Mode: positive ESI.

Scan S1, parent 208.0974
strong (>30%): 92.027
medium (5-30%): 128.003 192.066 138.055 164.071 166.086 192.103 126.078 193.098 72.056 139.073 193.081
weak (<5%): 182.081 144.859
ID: Composition C11H14NO3+; not identified further. Confidence 0.93. Retention time: 3.7 min.

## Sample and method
Mass spectrometer: Q Exactive
Preparation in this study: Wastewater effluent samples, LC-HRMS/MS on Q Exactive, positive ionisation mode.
Method: positive mode LC-MS/MS Q Exactive
Material: wastewater effluent
Dataset: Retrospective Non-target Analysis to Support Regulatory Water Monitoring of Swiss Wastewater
Tags: wastewater, wastewater effluent
MassIVE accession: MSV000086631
